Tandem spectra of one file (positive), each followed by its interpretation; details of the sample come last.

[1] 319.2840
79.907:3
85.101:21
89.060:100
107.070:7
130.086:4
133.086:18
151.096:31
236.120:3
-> [M+H]+ of C18H38O4. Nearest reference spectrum Triethylene Glycol Monododecyl Ether, CCCCCCCCCCCCOCCOCCOCCO; the fit is partial, so an isomer is as likely. Chain, branch and double-bond positions are not determined. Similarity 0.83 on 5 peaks. Retention time: 5.9 min.
Fragment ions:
  m/z 85.101 C6H13+
  m/z 107.070 C4H11O3+
  m/z 151.096 C6H15O4+

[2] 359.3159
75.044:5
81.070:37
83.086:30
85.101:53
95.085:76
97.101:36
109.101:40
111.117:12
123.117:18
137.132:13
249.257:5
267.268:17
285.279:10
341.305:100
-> [M+H]+ of C21H42O4. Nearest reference: MG 18:0; the fit is partial. Retention time: 7.9 min.
Fragment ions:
  m/z 75.044 C3H7O2+
  m/z 81.070 C6H9+
  m/z 83.086 C6H11+
  m/z 85.101 C6H13+
  m/z 95.085 C7H11+
  m/z 97.101 C7H13+
  m/z 109.101 C8H13+
  m/z 111.117 C8H15+
  m/z 123.117 C9H15+
  m/z 137.132 C10H17+
  m/z 249.257 C18H33+
  m/z 267.268 C18H35O+ (C3H8O3 lost)
  m/z 285.279 C18H37O2+ (C3H6O2 lost)
  m/z 341.305 C21H41O3+ (H2O lost)

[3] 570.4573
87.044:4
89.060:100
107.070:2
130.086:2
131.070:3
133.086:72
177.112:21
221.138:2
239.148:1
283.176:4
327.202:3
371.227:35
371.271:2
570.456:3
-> Likely formula C29H60O9 ([M+NH4]+, ion C29H64NO9+). Confidence 0.96. Retention time: 6.1 min.
Fragment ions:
  m/z 87.044 C4H7O2+
  m/z 89.060 C4H9O2+
  m/z 133.086 C6H13O3+
  m/z 177.112 C8H17O4+
  m/z 283.176 C12H27O7+
  m/z 371.227 C16H35O9+
  m/z 570.456 C29H64NO9+ (precursor)
Possible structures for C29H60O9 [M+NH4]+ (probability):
  CCCCCCCCCCCC(C)OCCOCCOCCOCCOCCOCCOCCOCCO: 26%
  CCCCCCCCCCCCCOCCOCCOCCOCCOCCOCCOCCOCCO: 14%
  CCCCCCCCCCC(CC)OCCOCCOCCOCCOCCOCCOCCOCCO (in silico): 4%
  CCCCCCC(CCCCCC)OCCOCCOCCOCCOCCOCCOCCOCCO (in silico): 3%
  not listed: 53%

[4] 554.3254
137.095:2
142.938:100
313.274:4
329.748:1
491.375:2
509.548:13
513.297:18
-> Unknown. Retention time: 8.7 min.

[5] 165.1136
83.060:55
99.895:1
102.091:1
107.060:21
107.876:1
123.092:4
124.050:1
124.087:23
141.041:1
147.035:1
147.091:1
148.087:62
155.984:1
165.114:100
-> The ion is C8H13N4+. Confidence 1.00. Retention time: 8.8 min.
Fragment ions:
  m/z 83.060 C4H7N2+ (C4H6N2 lost)
  m/z 107.060 C6H7N2+ (C2H6N2 lost)
  m/z 123.092 C7H11N2+ (CH2N2 lost)
  m/z 124.087 C6H10N3+ (C2H3N lost)
  m/z 148.087 C8H10N3+ (NH3 lost)
  m/z 165.114 C8H13N4+ (precursor)

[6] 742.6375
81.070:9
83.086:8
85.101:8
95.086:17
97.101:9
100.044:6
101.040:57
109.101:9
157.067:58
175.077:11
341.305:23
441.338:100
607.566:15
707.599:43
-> DG 18:0_26:6, C47H80O5, [M+NH4]+; diacylglycerol by its class-specific fragments. Chain lengths come from the fragments; sn-positions and double-bond positions are open. Retention time: 8.0 min.
Fragment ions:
  m/z 81.070 C6H9+
  m/z 83.086 C6H11+
  m/z 85.101 C6H13+
  m/z 95.086 C7H11+
  m/z 97.101 C7H13+
  m/z 109.101 C8H13+
  m/z 341.305 C21H41O3+
  m/z 441.338 C29H45O3+
  m/z 607.566 C39H75O4+
  m/z 707.599 C47H79O4+ (H2O + NH3 lost)

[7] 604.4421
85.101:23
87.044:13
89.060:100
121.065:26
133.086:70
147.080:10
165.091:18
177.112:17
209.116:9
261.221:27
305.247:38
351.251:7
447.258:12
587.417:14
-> Level 3: related to the [M+NH4]+ ion of Nonoxynol-9, CCCCCCCCCc1ccc(OCCOCCOCCOCCOCCOCCOCCOCCOCCO)cc1, with -CH2O (-30.0106 Da). Ion C32H62NO9+, neutral C32H58O9. The formula is firmer than the structure. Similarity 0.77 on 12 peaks. Retention time: 5.8 min.
Fragment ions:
  m/z 85.101 C6H13+
  m/z 87.044 C4H7O2+
  m/z 121.065 C8H9O+
  m/z 147.080 C10H11O+
  m/z 165.091 C10H13O2+
  m/z 209.116 C12H17O3+
  m/z 261.221 C18H29O+
  m/z 305.247 C20H33O2+
  m/z 587.417 C32H59O9+ (NH3 lost)

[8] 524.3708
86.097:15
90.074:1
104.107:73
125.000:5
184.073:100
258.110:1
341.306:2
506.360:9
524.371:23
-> Fragments are those of a lysophosphatidylcholine. Mass fits LPC 18:0, C26H54NO7P, as [M+H]+. Retention time: 5.5 min.
Fragment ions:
  m/z 86.097 C5H12N+
  m/z 104.107 C5H14NO+
  m/z 125.000 C2H6O4P+
  m/z 184.073 C5H15NO4P+
  m/z 506.360 C26H53NO6P+ (H2O lost)
  m/z 524.371 C26H55NO7P+ (precursor)

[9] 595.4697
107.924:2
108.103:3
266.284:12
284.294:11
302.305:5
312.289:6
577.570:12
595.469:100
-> Unassigned. Retention time: 11.4 min.

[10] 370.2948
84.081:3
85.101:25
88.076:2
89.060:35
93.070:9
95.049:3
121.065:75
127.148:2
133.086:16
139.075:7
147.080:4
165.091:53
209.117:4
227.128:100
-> Likely formula C21H36O4 ([M+NH4]+, ion C21H40NO4+). Confidence 0.99. Retention time: 5.6 min.
Fragment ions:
  m/z 85.101 C6H13+
  m/z 93.070 C7H9+
  m/z 121.065 C8H9O+
  m/z 139.075 C8H11O2+
  m/z 165.091 C10H13O2+
  m/z 227.128 C12H19O4+
Possible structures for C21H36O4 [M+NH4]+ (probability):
  CCCCCCC(C)(C)c1ccc(OCCOCCOCCO)cc1: 29%
  not listed: 71%

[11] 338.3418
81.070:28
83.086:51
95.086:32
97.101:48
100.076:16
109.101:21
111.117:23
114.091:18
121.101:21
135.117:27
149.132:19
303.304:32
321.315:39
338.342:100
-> The ion is C22H44NO+. Possibly formed in the source. Confidence 1.00. Retention time: 9.1 min.
Fragment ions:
  m/z 81.070 C6H9+
  m/z 83.086 C6H11+
  m/z 95.086 C7H11+
  m/z 97.101 C7H13+
  m/z 100.076 C5H10NO+
  m/z 109.101 C8H13+
  m/z 111.117 C8H15+
  m/z 114.091 C6H12NO+
  m/z 121.101 C9H13+
  m/z 135.117 C10H15+
  m/z 149.132 C11H17+
  m/z 303.304 C22H39+ (H2O + NH3 lost)
  m/z 321.315 C22H41O+ (NH3 lost)
  m/z 338.342 C22H44NO+ (precursor)

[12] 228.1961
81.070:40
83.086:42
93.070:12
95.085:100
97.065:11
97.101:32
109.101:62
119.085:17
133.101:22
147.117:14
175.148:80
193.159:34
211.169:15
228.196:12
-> The ion is C13H26NO2+. Confidence 1.00. Retention time: 7.6 min.
Fragment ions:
  m/z 81.070 C6H9+
  m/z 83.086 C6H11+
  m/z 93.070 C7H9+
  m/z 95.085 C7H11+
  m/z 97.065 C6H9O+
  m/z 97.101 C7H13+
  m/z 109.101 C8H13+
  m/z 119.085 C9H11+
  m/z 133.101 C10H13+ (C3H13NO2 lost)
  m/z 147.117 C11H15+ (C2H11NO2 lost)
  m/z 175.148 C13H19+ (2 H2O + NH3 lost)
  m/z 193.159 C13H21O+ (H2O + NH3 lost)
  m/z 211.169 C13H23O2+ (NH3 lost)
  m/z 228.196 C13H26NO2+ (precursor)

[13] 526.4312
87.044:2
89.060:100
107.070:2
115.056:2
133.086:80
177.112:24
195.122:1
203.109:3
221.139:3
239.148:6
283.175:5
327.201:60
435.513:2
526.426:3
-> Likely formula C27H56O8 ([M+NH4]+, ion C27H60NO8+). Class: Organooxygen compounds. Confidence 0.99. Retention time: 6.2 min.
Fragment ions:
  m/z 239.148 C10H23O6+
  m/z 283.175 C12H27O7+
  m/z 327.201 C14H31O8+
  m/z 526.426 C27H60NO8+ (precursor)
Possible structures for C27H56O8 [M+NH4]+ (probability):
  CCCCCCCCCCCCCOCCOCCOCCOCCOCCOCCOCCO: 19%
  CCCCCCCCCCCC(C)OCCOCCOCCOCCOCCOCCOCCO (in silico): 10%
  not listed: 71%

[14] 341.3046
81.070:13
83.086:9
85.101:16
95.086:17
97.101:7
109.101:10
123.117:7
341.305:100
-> The ion is C21H41O3+. Confidence 1.00. Retention time: 7.9 min.
Fragment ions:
  m/z 81.070 C6H9+
  m/z 83.086 C6H11+
  m/z 85.101 C6H13+
  m/z 95.086 C7H11+
  m/z 97.101 C7H13+
  m/z 109.101 C8H13+
  m/z 123.117 C9H15+
  m/z 341.305 C21H41O3+ (precursor)

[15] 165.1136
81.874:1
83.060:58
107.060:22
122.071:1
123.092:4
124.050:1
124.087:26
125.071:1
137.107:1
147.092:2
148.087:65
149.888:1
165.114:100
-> The ion is C8H13N4+. Confidence 1.00. Retention time: 8.2 min.
Fragment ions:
  m/z 83.060 C4H7N2+ (C4H6N2 lost)
  m/z 107.060 C6H7N2+ (C2H6N2 lost)
  m/z 123.092 C7H11N2+ (CH2N2 lost)
  m/z 124.087 C6H10N3+ (C2H3N lost)
  m/z 148.087 C8H10N3+ (NH3 lost)
  m/z 165.114 C8H13N4+ (precursor)

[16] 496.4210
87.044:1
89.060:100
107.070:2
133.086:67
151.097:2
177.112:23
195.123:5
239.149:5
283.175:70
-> Likely formula C26H54O7 ([M+NH4]+, ion C26H58NO7+). Confidence 0.92. Retention time: 6.7 min.
Fragment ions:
  m/z 195.123 C8H19O5+
  m/z 239.149 C10H23O6+
  m/z 283.175 C12H27O7+
Possible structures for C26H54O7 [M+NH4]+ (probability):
  3,6,9,12,15,18-Hexaoxadotriacontan-1-ol, CCCCCCCCCCCCCCOCCOCCOCCOCCOCCOCCO: 30%
  CCCCCCCCCCCCC(C)OCCOCCOCCOCCOCCOCCO (in silico): 7%
  not listed: 63%

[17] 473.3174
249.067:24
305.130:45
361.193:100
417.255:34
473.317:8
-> Likely formula C29H45O3P ([M+H]+, ion C29H46O3P+). Confidence 0.93. Retention time: 9.0 min.
Fragment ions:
  m/z 249.067 C13H14O3P+
  m/z 305.130 C17H22O3P+
  m/z 361.193 C21H30O3P+
  m/z 417.255 C25H38O3P+ (C4H8 lost)
  m/z 473.317 C29H46O3P+ (precursor)
Possible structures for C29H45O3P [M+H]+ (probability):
  CC(C)(C)c1ccc(OP(C)(=O)Oc2ccc(C(C)(C)C)cc2C(C)(C)C)c(C(C)(C)C)c1: 25%
  bis(2,4-ditert-butylphenyl) methyl phosphite, COP(Oc1ccc(C(C)(C)C)cc1C(C)(C)C)Oc1ccc(C(C)(C)C)cc1C(C)(C)C: 14%
  Cc1cc(C(C)(C)C)c(OP(O)Oc2ccc(C(C)(C)C)cc2C(C)(C)C)c(C(C)(C)C)c1: 11%
  not listed: 50%

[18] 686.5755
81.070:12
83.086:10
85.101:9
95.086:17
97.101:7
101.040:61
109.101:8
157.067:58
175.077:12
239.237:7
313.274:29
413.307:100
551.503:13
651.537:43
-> [M+NH4]+ of DG 16:0_24:6, C43H72O5 (rule-based lipid annotation). Retention time: 6.7 min.
Fragment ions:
  m/z 81.070 C6H9+
  m/z 83.086 C6H11+
  m/z 85.101 C6H13+
  m/z 95.086 C7H11+
  m/z 97.101 C7H13+
  m/z 109.101 C8H13+
  m/z 239.237 C16H31O+
  m/z 313.274 C19H37O3+
  m/z 413.307 C27H41O3+
  m/z 551.503 C35H67O4+
  m/z 651.537 C43H71O4+ (H2O + NH3 lost)

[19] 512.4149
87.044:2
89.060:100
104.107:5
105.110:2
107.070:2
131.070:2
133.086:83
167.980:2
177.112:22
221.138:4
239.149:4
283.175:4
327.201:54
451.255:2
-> Likely formula C26H54O8 ([M+NH4]+, ion C26H58NO8+). Confidence 0.96. Retention time: 5.6 min.
Fragment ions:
  m/z 89.060 C4H9O2+
  m/z 133.086 C6H13O3+
  m/z 177.112 C8H17O4+
  m/z 283.175 C12H27O7+
  m/z 327.201 C14H31O8+
Possible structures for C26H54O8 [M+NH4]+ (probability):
  Dodecylheptaglycol, CCCCCCCCCCCCOCCOCCOCCOCCOCCOCCOCCO: 30%
  CCCCCCCCCCC(C)OCCOCCOCCOCCOCCOCCOCCO (in silico): 5%
  not listed: 65%

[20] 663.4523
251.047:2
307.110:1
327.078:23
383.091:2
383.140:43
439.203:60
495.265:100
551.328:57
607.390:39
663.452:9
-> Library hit: Tris(2,4-di-tert-butylphenyl)phosphate; C42H63O4P; [M+H]+; CC(C)(C)c1cc(C(C)(C)C)ccc1OP(=O)(Oc1ccc(C(C)(C)C)cc1C(C)(C)C)Oc1ccc(C(C)(C)C)cc1C(C)(C)C. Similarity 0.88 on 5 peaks. Retention time: 11.8 min.
Fragment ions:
  m/z 383.140 C22H24O4P+
  m/z 439.203 C26H32O4P+
  m/z 495.265 C30H40O4P+
  m/z 551.328 C34H48O4P+
  m/z 607.390 C38H56O4P+ (C4H8 lost)
  m/z 663.452 C42H64O4P+ (precursor)

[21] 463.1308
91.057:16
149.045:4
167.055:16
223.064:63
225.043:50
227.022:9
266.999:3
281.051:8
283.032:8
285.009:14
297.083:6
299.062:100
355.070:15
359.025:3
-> The ion is C23H22F3N2O3S+. Confidence 0.92. Retention time: 6.4 min.
Fragment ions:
  m/z 91.057 C4H11S+
  m/z 281.051 C16H7F2N2O+
  m/z 299.062 C16H9F2N2O2+

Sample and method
Organism: Tunicata
Acquired on: 6545 Q-TOF LC/MS
Preparation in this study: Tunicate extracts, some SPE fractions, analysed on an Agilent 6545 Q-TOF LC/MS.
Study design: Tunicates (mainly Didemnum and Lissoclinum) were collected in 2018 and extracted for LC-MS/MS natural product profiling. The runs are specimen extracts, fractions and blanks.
Method: Agilent 6545 Q-TOF LC/MS
Material: tunicate
Title: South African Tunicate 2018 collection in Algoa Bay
